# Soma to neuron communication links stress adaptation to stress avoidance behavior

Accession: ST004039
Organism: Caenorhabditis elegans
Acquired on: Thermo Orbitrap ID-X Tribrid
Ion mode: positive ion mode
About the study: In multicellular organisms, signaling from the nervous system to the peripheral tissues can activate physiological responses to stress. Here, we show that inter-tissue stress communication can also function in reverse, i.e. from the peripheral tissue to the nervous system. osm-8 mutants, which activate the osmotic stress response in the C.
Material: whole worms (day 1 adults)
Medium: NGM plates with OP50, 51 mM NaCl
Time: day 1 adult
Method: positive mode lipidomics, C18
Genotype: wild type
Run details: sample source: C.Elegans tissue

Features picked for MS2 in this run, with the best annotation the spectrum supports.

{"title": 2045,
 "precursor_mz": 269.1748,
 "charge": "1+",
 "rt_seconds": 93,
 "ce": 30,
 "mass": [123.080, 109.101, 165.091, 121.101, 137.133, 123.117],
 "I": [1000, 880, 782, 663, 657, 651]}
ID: Composition C15H25O4+; not identified further. (p = 0.98).
Peak formulas, by exact mass: 109.101 C8H13+; 121.101 C9H13+; 123.080 C8H11O+; 123.117 C9H15+; 137.133 C10H17+; 165.091 C10H13O2+

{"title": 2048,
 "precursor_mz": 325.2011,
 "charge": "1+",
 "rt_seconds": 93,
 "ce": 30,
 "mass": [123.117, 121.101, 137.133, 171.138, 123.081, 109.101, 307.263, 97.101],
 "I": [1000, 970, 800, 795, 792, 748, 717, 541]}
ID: Composition C18H29O5+; not identified further. (p = 0.93).
Peak formulas, by exact mass: 97.101 C7H13+; 109.101 C8H13+; 121.101 C9H13+; 123.081 C8H11O+; 123.117 C9H15+; 137.133 C10H17+; 171.138 C10H19O2+

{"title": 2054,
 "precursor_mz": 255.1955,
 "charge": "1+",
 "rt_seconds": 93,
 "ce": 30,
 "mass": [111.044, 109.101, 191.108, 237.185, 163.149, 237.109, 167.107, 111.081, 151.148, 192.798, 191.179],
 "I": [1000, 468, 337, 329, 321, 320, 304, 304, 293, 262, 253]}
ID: Composition C15H27O3+; not identified further. (p = 0.94).
Peak formulas, by exact mass: 109.101 C8H13+; 111.044 C6H7O2+; 151.148 C11H19+; 163.149 C12H19+ (C3H8O3 lost); 191.179 C14H23+ (CH2O2 + H2O lost); 237.185 C15H25O2+ (H2O lost)

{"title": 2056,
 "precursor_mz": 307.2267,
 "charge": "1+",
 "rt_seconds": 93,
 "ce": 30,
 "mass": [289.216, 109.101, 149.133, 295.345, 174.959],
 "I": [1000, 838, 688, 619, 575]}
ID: Composition C19H31O3+; not identified further. (p = 1.00).
Peak formulas, by exact mass: 109.101 C8H13+; 149.133 C11H17+; 289.216 C19H29O2+ (H2O lost)
Chance of each structure for C19H30O3 [M+H]+: Oxandrolone, CC12COC(=O)CC1CCC1C2CCC2(C)C1CCC2(C)O: 32%; CC1(C23CCCCC2CC2CCCCC2C3)CC(O)C(=O)O1: 3%; other: 65%

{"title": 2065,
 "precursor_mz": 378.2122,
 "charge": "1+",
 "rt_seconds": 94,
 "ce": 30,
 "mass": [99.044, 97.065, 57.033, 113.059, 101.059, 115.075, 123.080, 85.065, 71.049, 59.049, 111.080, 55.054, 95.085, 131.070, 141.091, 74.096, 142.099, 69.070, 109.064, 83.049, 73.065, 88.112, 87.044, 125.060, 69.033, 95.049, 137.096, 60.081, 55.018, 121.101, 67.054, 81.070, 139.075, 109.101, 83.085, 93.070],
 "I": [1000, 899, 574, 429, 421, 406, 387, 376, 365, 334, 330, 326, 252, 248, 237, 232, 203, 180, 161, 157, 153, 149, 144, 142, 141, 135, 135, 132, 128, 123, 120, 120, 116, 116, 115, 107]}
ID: Composition C17H32NO8+; not identified further. (p = 0.91).
Peak formulas, by exact mass: 55.018 C3H3O+; 55.054 C4H7+; 57.033 C3H5O+; 59.049 C3H7O+; 67.054 C5H7+; 69.033 C4H5O+; 69.070 C5H9+; 71.049 C4H7O+; 73.065 C4H9O+; 81.070 C6H9+; 83.049 C5H7O+; 83.085 C6H11+; 85.065 C5H9O+; 87.044 C4H7O2+; 93.070 C7H9+; 95.049 C6H7O+; 95.085 C7H11+; 97.065 C6H9O+; 99.044 C5H7O2+; 101.059 C5H9O2+; 109.064 C7H9O+; 109.101 C8H13+; 111.080 C7H11O+; 113.059 C6H9O2+; 115.075 C6H11O2+; 121.101 C9H13+; 123.080 C8H11O+; 125.060 C7H9O2+; 131.070 C6H11O3+; 137.096 C9H13O+; 139.075 C8H11O2+; 141.091 C8H13O2+

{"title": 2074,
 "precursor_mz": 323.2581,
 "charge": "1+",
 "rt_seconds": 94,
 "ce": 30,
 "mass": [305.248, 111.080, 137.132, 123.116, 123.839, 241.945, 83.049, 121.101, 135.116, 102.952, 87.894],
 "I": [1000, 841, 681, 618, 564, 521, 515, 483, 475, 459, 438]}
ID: Composition C20H35O3+; not identified further. (p = 0.97).
Peak formulas, by exact mass: 83.049 C5H7O+; 111.080 C7H11O+; 121.101 C9H13+; 123.116 C9H15+; 135.116 C10H15+; 137.132 C10H17+; 305.248 C20H33O2+ (H2O lost)

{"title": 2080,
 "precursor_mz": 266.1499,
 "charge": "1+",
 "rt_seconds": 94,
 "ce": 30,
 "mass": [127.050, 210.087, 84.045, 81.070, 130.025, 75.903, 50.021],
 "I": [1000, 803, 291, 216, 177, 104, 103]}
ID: C13H20N3O3+; most likely C13H19N3O3 as [M+H]+. No structure assigned. (p = 0.77).
Peak formulas, by exact mass: 81.070 C6H9+; 84.045 C4H6NO+; 127.050 C5H7N2O2+; 130.025 C3H4N3O3+; 210.087 C9H12N3O3+ (C4H8 lost)
Chance of each structure for C13H19N3O3 [M+H]+: C=CCn1c(=O)n(CC=C)c(=O)n(C(C)(C)C)c1=O (in silico): 10%; 1-butyl-3,5-bis(prop-2-enyl)-1,3,5-triazinane-2,4,6-trione, C=CCn1c(=O)n(CC=C)c(=O)n(CCCC)c1=O: 4%; other: 86%

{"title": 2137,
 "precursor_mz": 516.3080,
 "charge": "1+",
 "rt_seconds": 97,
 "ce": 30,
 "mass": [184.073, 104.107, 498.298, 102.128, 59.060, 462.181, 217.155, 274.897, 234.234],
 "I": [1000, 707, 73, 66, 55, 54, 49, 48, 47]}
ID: Fragments are those of a lysophosphatidylcholine. Mass fits LPC 18:4, C26H46NO7P, as [M+H]+. The chain is known only by its carbons and double bonds.
Peak formulas, by exact mass: 102.128 C6H16N+; 104.107 C5H14NO+; 184.073 C5H15NO4P+; 498.298 C26H45NO6P+ (H2O lost)

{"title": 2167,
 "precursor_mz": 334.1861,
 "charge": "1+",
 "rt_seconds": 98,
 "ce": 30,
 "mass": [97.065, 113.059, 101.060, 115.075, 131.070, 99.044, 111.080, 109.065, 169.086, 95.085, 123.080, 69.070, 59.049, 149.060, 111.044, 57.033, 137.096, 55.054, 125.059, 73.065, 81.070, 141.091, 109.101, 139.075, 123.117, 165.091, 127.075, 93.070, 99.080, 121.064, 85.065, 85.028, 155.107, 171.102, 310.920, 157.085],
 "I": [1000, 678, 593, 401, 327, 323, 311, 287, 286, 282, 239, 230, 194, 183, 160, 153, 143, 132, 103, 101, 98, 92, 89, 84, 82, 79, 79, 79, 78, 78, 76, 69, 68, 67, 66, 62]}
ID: C15H28NO7+; most likely C15H24O7 as [M+NH4]+. No structure assigned. (p = 0.91).
Peak formulas, by exact mass: 55.054 C4H7+; 57.033 C3H5O+; 59.049 C3H7O+; 69.070 C5H9+; 73.065 C4H9O+; 81.070 C6H9+; 85.028 C4H5O2+; 85.065 C5H9O+; 93.070 C7H9+; 95.085 C7H11+; 97.065 C6H9O+; 99.044 C5H7O2+; 99.080 C6H11O+; 101.060 C5H9O2+; 109.065 C7H9O+; 109.101 C8H13+; 111.044 C6H7O2+; 111.080 C7H11O+; 113.059 C6H9O2+; 115.075 C6H11O2+; 121.064 C8H9O+; 123.080 C8H11O+; 123.117 C9H15+; 125.059 C7H9O2+; 127.075 C7H11O2+; 131.070 C6H11O3+; 137.096 C9H13O+; 139.075 C8H11O2+; 141.091 C8H13O2+; 149.060 C9H9O2+; 155.107 C9H15O2+; 157.085 C8H13O3+; 165.091 C10H13O2+; 169.086 C9H13O3+; 171.102 C9H15O3+

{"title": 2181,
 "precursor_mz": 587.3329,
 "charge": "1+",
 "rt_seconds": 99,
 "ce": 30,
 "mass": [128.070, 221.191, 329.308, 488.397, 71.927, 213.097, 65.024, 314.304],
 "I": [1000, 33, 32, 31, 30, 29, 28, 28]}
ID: Not annotated.

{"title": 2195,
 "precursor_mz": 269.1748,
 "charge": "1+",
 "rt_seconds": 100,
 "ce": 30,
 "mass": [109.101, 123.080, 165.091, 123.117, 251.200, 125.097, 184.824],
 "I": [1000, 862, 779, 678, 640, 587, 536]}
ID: Composition C15H25O4+; not identified further. (p = 0.92).
Peak formulas, by exact mass: 109.101 C8H13+; 123.080 C8H11O+; 123.117 C9H15+; 125.097 C8H13O+; 165.091 C10H13O2+

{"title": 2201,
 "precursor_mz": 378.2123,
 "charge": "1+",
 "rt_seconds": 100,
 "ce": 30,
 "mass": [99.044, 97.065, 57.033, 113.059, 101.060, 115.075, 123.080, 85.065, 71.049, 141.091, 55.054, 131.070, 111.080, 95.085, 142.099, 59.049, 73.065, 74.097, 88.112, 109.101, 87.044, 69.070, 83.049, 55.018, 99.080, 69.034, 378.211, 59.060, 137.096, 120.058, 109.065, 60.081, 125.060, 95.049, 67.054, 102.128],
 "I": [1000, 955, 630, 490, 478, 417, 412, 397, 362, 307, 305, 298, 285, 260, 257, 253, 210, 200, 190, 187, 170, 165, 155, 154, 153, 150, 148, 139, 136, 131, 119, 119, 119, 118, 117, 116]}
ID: Composition C17H32NO8+; not identified further. (p = 0.91).
Peak formulas, by exact mass: 55.018 C3H3O+; 55.054 C4H7+; 57.033 C3H5O+; 59.049 C3H7O+; 67.054 C5H7+; 69.034 C4H5O+; 69.070 C5H9+; 71.049 C4H7O+; 73.065 C4H9O+; 83.049 C5H7O+; 85.065 C5H9O+; 87.044 C4H7O2+; 95.049 C6H7O+; 95.085 C7H11+; 97.065 C6H9O+; 99.044 C5H7O2+; 99.080 C6H11O+; 101.060 C5H9O2+; 109.065 C7H9O+; 109.101 C8H13+; 111.080 C7H11O+; 113.059 C6H9O2+; 115.075 C6H11O2+; 120.058 C8H8O+•; 123.080 C8H11O+; 125.060 C7H9O2+; 131.070 C6H11O3+; 137.096 C9H13O+; 141.091 C8H13O2+; 378.211 C17H32NO8+ precursor

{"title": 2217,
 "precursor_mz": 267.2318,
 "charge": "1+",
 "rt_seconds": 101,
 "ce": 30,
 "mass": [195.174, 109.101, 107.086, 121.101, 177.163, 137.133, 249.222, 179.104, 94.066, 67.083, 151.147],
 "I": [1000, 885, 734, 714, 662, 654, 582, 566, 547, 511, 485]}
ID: Composition C17H31O2+; not identified further. (p = 1.00).
Peak formulas, by exact mass: 107.086 C8H11+; 109.101 C8H13+; 121.101 C9H13+; 137.133 C10H17+; 151.147 C11H19+; 177.163 C13H21+ (C4H10O2 lost); 195.174 C13H23O+ (C4H8O lost); 249.222 C17H29O+ (H2O lost)
Chance of each structure for C17H30O2 [M+H]+: Hydroprene, CCOC(=O)C=C(C)C=CCC(C)CCCC(C)C: 46%; COC1CC(C2CC3CCC2(C)C3(C)C)CCC1O: 13%; other: 41%

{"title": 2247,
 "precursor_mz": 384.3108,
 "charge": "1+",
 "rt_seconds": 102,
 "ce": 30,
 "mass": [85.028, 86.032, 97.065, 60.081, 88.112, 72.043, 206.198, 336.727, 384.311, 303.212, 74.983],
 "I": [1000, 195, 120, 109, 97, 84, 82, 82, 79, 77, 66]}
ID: Composition C22H42NO4+; not identified further. (p = 0.98).
Peak formulas, by exact mass: 60.081 C3H10N+; 72.043 C3H6NO+; 85.028 C4H5O2+; 88.112 C5H14N+; 97.065 C6H9O+; 384.311 C22H42NO4+ precursor

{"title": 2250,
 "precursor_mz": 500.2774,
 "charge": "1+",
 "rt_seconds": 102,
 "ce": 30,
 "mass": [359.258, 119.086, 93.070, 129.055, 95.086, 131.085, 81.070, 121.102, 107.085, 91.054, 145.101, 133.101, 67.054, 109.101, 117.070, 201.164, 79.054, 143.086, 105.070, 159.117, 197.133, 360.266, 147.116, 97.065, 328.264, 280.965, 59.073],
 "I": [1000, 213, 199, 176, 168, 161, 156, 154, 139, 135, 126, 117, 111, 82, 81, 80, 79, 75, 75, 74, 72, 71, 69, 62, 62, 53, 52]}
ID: Level 3: LPE 20:5 | C25H42NO7P | [M+H]+.
Peak formulas, by exact mass: 67.054 C5H7+; 79.054 C6H7+; 81.070 C6H9+; 91.054 C7H7+; 93.070 C7H9+; 95.086 C7H11+; 97.065 C6H9O+; 105.070 C8H9+; 107.085 C8H11+; 109.101 C8H13+; 117.070 C9H9+; 119.086 C9H11+; 121.102 C9H13+; 129.055 C6H9O3+; 131.085 C10H11+; 133.101 C10H13+; 143.086 C11H11+; 145.101 C11H13+; 147.116 C11H15+; 159.117 C12H15+; 197.133 C15H17+; 328.264 C22H34NO+; 359.258 C23H35O3+; 360.266 C19H39NO3P+

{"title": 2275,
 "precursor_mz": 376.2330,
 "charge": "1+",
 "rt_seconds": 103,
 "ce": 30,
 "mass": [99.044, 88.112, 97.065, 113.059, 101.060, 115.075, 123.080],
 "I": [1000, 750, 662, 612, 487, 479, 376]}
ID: Best ion formula, uncertain: C18H34NO7+. (p = 0.67).
Peak formulas, by exact mass: 88.112 C5H14N+; 97.065 C6H9O+; 99.044 C5H7O2+; 101.060 C5H9O2+; 113.059 C6H9O2+; 115.075 C6H11O2+; 123.080 C8H11O+

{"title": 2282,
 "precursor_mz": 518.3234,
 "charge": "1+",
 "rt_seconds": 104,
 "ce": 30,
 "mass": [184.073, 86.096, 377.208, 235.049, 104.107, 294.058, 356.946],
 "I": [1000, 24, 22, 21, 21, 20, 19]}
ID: Lipid: LPC 18:3 (C26H48NO7P, [M+H]+).
Peak formulas, by exact mass: 184.073 C5H15NO4P+

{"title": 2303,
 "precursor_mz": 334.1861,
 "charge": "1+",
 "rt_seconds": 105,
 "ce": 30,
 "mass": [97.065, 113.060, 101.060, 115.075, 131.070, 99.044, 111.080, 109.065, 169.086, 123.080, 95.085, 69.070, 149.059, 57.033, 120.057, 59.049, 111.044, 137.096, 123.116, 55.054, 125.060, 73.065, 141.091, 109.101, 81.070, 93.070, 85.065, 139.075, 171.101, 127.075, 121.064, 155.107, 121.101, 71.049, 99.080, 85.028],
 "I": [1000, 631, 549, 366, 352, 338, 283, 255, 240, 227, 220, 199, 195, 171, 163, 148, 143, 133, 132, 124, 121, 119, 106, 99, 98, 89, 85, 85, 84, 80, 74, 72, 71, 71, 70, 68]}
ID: Composition C15H28NO7+; not identified further. (p = 0.98).
Peak formulas, by exact mass: 55.054 C4H7+; 57.033 C3H5O+; 59.049 C3H7O+; 69.070 C5H9+; 71.049 C4H7O+; 73.065 C4H9O+; 81.070 C6H9+; 85.028 C4H5O2+; 85.065 C5H9O+; 93.070 C7H9+; 95.085 C7H11+; 97.065 C6H9O+; 99.044 C5H7O2+; 99.080 C6H11O+; 101.060 C5H9O2+; 109.065 C7H9O+; 109.101 C8H13+; 111.044 C6H7O2+; 111.080 C7H11O+; 113.060 C6H9O2+; 115.075 C6H11O2+; 120.057 C8H8O+•; 121.064 C8H9O+; 121.101 C9H13+; 123.080 C8H11O+; 123.116 C9H15+; 125.060 C7H9O2+; 127.075 C7H11O2+; 131.070 C6H11O3+; 137.096 C9H13O+; 139.075 C8H11O2+; 141.091 C8H13O2+; 149.059 C9H9O2+; 155.107 C9H15O2+; 169.086 C9H13O3+; 171.101 C9H15O3+
